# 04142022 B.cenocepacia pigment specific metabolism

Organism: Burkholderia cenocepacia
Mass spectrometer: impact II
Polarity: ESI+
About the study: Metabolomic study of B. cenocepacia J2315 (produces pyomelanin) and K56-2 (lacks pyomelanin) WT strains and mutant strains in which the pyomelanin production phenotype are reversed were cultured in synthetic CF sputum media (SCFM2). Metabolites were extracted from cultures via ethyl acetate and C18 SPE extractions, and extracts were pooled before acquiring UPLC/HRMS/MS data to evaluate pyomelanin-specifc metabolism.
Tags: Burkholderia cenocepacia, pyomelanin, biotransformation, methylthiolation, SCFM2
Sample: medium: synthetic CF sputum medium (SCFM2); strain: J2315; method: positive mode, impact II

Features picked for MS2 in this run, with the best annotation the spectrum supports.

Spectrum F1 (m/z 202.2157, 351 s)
202.2157 100 precursor
174.0539 4
143.1609 7
142.1578 70 C9H20N+ loss of C3H8O
132.0440 4
101.1147 3
100.1111 42 C6H14N+
86.0952 4 C5H12N+
Result: C12H28NO+; most likely C12H27NO as [M+H]+. No structure assigned. Class: Organonitrogen compounds. Estimated probability 0.96.
Chance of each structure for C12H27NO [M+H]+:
  4-(dibutylamino)butan-2-ol, CCCCN(CCCC)CCC(C)O (in silico): 0.11
  something else: 0.89

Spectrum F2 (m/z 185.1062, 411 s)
185.1067 100 precursor
183.0918 4
170.0829 4 C11H10N2+•
169.0761 3
143.0724 3 C10H9N+•
130.0655 2
125.0705 3
117.0692 2 C9H9+ loss of C3H4N2
115.0534 13 C9H7+ loss of C3H6N2
107.0600 6 C6H7N2+ loss of C6H6
103.0528 2 C8H7+ loss of C4H6N2
91.0531 8 C7H7+ loss of C5H6N2
Result: C12H13N2+; most likely C12H12N2 as [M+H]+. No structure assigned. Estimated probability 0.98.
Chance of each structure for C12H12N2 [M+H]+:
  2-benzyl-5-methylpyrazine, Cc1cnc(Cc2ccccc2)cn1: 0.20
  2-benzyl-3-methylpyrazine, Cc1nccnc1Cc1ccccc1: 0.16
  2-benzyl-6-methylpyrazine, Cc1cncc(Cc2ccccc2)n1: 0.03
  something else: 0.61

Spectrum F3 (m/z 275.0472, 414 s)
275.0485 11 precursor
145.0466 11
144.0438 100 C9H6NO+
132.0104 10 C4H6NO2S+
130.0483 3
116.0484 4 C8H6N+
86.0048 7 C3H4NS+
Result: C13H11N2O3S+; most likely C13H10N2O3S as [M+H]+. No structure assigned. Estimated probability 0.98.
Chance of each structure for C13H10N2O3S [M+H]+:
  Indolokine A4, O=C(C1=NC(C(=O)O)CS1)c1c[nH]c2ccccc12: 0.49
  something else: 0.51

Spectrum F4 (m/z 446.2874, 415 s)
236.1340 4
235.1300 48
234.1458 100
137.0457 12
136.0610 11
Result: Not annotated.

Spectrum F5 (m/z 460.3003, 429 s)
442.2891 22 C22H40N3O6+ loss of H2O
424.2805 18
335.2316 12 C19H31N2O3+
297.2255 11
296.2217 69 C20H28N2+•
291.2067 6
278.2125 21
268.2274 12
250.2169 10
148.0599 6 C5H10NO4+
147.0757 100 C5H11N2O3+
101.0702 6 C4H9N2O+
95.0839 5 C7H11+
90.0538 25 C3H8NO2+
84.0433 6 C4H6NO+
74.0585 38
Result: C22H42N3O7+; most likely C22H41N3O7 as [M+H]+. No structure assigned. Estimated probability 0.94.
Chance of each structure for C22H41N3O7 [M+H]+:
  CCCCCCCCCCC(O)CC(=O)NC(C(=O)NCC(=O)NC(C)C(=O)O)C(C)O (in silico): 0.21
  something else: 0.79

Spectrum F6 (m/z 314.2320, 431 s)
314.2324 36 precursor
296.2225 14
121.1008 6 C9H13+
120.0647 100 C4H10NO3+
102.0540 49 C4H8NO2+
95.0850 8 C7H11+
84.0423 8
81.0686 6 C6H9+
79.0527 5 C6H7+
74.0586 18 C3H8NO+
Result: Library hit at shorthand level: FA 13:1 amide of threonine | C17H31NO4 | [M+H]+.

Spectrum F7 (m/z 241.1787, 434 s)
241.1786 30 precursor
223.1682 21 C14H23O2+ loss of H2O
205.1571 9 C14H21O+ loss of 2 H2O
187.1461 9 C14H19+ loss of 3 H2O
182.1606 12
181.1573 60 C12H21O+ loss of C2H4O2
177.1621 6 C13H21+ loss of CH2O2 + H2O
164.1499 12
163.1471 100 C12H19+ loss of C2H6O3
161.1311 6 C12H17+ loss of C2H8O3
135.1157 6 C10H15+
129.0542 12 C6H9O3+
123.1161 11 C9H15+
121.0998 32 C9H13+
111.0427 13 C6H7O2+
109.0996 10 C8H13+
107.0846 27 C8H11+
105.0683 5 C8H9+
99.0794 7 C6H11O+
97.0643 6 C6H9O+
95.0842 33 C7H11+
93.0685 30 C7H9+
91.0533 10 C7H7+
83.0847 6 C6H11+
83.0481 7 C5H7O+
81.0682 34
79.0522 27
67.0532 7 C5H7+
Result: Composition C14H25O3+; not identified further. Estimated probability 0.97.

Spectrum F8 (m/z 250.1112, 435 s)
250.1110 77 precursor
194.0499 9
184.0458 5
183.0506 12
182.0487 100 C6H8N5S+ loss of C5H8
167.0245 5
165.0222 19 C6H5N4S+ loss of C5H11N
152.0547 3
134.0452 49 C5H4N5+
109.0500 3
107.0335 3
Result: C11H16N5S+; most likely C11H15N5S as [M+H]+. No structure assigned. Class: Imidazopyrimidines. Estimated probability 0.98.
Chance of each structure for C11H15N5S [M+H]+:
  N-(3-methylbut-2-enyl)-2-methylsulfanyl-7H-purin-6-amine, CSc1nc(NCC=C(C)C)c2[nH]cnc2n1: 0.34
  something else: 0.66

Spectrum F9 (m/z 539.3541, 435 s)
283.1759 2
282.1750 13
281.1719 100 C16H25O4+
280.1599 8
279.1562 28 C16H23O4+
Result: Composition C28H52NaO8+; not identified further. Estimated probability 1.00.

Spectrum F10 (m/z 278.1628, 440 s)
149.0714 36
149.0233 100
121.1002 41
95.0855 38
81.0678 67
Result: Unassigned.

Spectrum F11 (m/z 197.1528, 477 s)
197.1531 13 precursor
195.1366 12
179.1420 23 C12H19O+ loss of H2O
161.1325 8
152.1509 6
151.1478 48 C11H19+ loss of CH2O2
135.1170 5
119.0834 5
109.1005 25 C8H13+ loss of C4H8O2
96.0879 8
95.0843 100 C7H11+
95.0482 5 C6H7O+
93.0686 13 C7H9+
91.0540 12 C7H7+
83.0835 5
81.0684 56 C6H9+
79.0530 20 C6H7+
67.0526 15
Result: Composition C12H21O2+; not identified further. Class: Lactones. Estimated probability 1.00.

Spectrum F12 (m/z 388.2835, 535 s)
388.2837 100 precursor
371.2581 15
370.2737 10
354.2507 12
353.2461 42 C24H33O2+ loss of H2O + NH3
335.2362 14
211.1493 8
199.1463 8 C15H19+
197.1319 8 C15H17+
189.1260 9 C13H17O+
177.1263 16 C12H17O+
175.1107 18 C12H15O+
173.1313 8 C13H17+
171.1156 8 C13H15+
163.1109 11 C11H15O+
159.1162 19 C12H15+
157.1001 14 C12H13+
147.1164 18 C11H15+
145.1006 14 C11H13+
135.1158 10 C10H15+
133.0998 13 C10H13+
121.0994 11 C9H13+
119.0849 13 C9H11+
107.0842 11 C8H11+
105.0684 10 C8H9+
100.0744 14 C5H10NO+
95.0850 11 C7H11+
93.0687 11 C7H9+
Result: C24H38NO3+; most likely C24H37NO3 as [M+H]+. No structure assigned. Estimated probability 0.82.
Chance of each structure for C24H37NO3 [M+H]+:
  CC(CCC(N)=O)C1CCC2C3CC(=O)C4CC(=O)CCC4(C)C3CCC12C (in silico): 0.08
  CC(CCC(N)=O)C1CCC2C3C(=O)CC4CC(=O)CCC4(C)C3CCC12C (in silico): 0.07
  something else: 0.85

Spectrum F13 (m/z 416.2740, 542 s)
399.2710 4
398.2638 14 C20H36N3O5+ loss of H2O
354.2381 4
310.2215 3
309.2168 13
271.2102 9
270.2059 55
265.1919 8
253.1998 6
252.1952 29
243.2144 5
242.2102 27 C14H28NO2+
226.1784 4 C13H24NO2+
224.2006 10
169.1580 4
159.0758 5 C6H11N2O3+
151.1465 3
148.0788 6
147.0756 100 C5H11N2O3+
141.0649 5 C6H9N2O2+
129.0652 4 C5H9N2O2+
113.0694 9 C5H9N2O+
109.1009 3
101.0698 7 C4H9N2O+
95.0844 24 C7H11+
90.0536 37 C3H8NO2+
84.0431 6 C4H6NO+
74.0585 82
Result: C20H38N3O6+; most likely C20H37N3O6 as [M+H]+. No structure assigned. Class: Carboxylic acids and derivatives. Estimated probability 0.99.

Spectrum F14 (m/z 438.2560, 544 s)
438.2570 100 precursor
368.2227 4
367.2199 19 C19H31N2O5+ loss of CH6NNaO
349.2102 6 C19H29N2O4+ loss of CH8NNaO2
323.1941 7 C17H27N2O4+
98.0207 3 C2H5NNaO2+
Result: C20H37N3NaO6+; most likely C20H37N3O6 as [M+Na]+. No structure assigned. Estimated probability 0.94.

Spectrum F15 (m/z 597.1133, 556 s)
597.1141 46 precursor
589.6079 8
589.1088 14
588.6102 18
588.1086 33
579.1020 11 C18H18F3N8O11+ loss of H2O
568.0931 11
560.5802 15
560.0827 19 C18H15F3N8O10+•
559.5803 36
559.0878 9
551.0752 7
550.5752 13
530.5590 9
378.0264 12
370.0276 7
366.0573 26
358.0104 12
348.0471 23
330.0366 7
327.0269 8
326.0261 38
320.0505 8
308.0153 44
219.0582 15
186.0212 20
168.0103 42
76.0742 100
Result: Formula only (level 4): C18H19F3N8O12, [M+H]+.

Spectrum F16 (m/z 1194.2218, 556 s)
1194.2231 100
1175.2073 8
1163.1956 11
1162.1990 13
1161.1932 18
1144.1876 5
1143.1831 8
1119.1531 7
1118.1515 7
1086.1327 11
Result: No annotation.

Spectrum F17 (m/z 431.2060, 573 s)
298.1359 3
297.1324 19 C15H21O6+
279.1211 2
151.0741 4
137.0442 3
136.0597 1
134.0672 10
133.0637 100 C9H9O+
129.0537 2
111.0431 3
107.0842 3
105.0682 5
81.0318 1
Result: C24H31O7+; most likely C24H30O7 as [M+H]+. No structure assigned. Estimated probability 0.92.

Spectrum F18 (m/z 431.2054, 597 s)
298.1367 2
297.1324 12 C15H21O6+
284.2227 2
279.1222 5
151.0749 3
147.0739 3
137.0443 10 C4H9O5+
134.0668 10
133.0638 100 C9H9O+
129.0541 3
119.0840 2
111.0431 2
107.0848 2
105.0690 4
79.0523 1
Result: C24H31O7+; most likely C24H30O7 as [M+H]+. No structure assigned. Class: Benzene and substituted derivatives. Estimated probability 0.92.

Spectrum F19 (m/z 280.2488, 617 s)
280.2493 100 precursor
225.1893 5
224.1863 40 C11H22N5+ loss of C4H8
168.1250 21
155.1547 6
149.0229 17
135.0790 6 C7H9N3+•
126.1019 6 C6H12N3+
112.0605 7
107.0852 7 C8H11+
99.0907 5 C5H11N2+
Result: C15H30N5+; most likely C15H29N5 as [M+H]+. No structure assigned. Class: Organonitrogen compounds. Estimated probability 0.97.

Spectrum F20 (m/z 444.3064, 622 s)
427.2992 4
426.2957 15
337.2485 13
299.2408 10
298.2375 57 C20H30N2+•
293.2243 7
281.2292 4
280.2263 22 C17H30NO2+
271.2450 4
270.2425 30
252.2309 8 C16H30NO+
248.1245 3
159.0772 4
148.0780 5
147.0757 100 C5H11N2O3+
141.0647 4
123.1156 5 C9H15+
113.0713 7
109.0997 5 C8H13+
101.0694 6 C4H9N2O+
97.0994 3
95.0853 4 C7H11+
90.0539 30 C3H8NO2+
74.0586 64 C3H8NO+
Result: C22H42N3O6+; most likely C22H41N3O6 as [M+H]+. No structure assigned. Estimated probability 0.99.
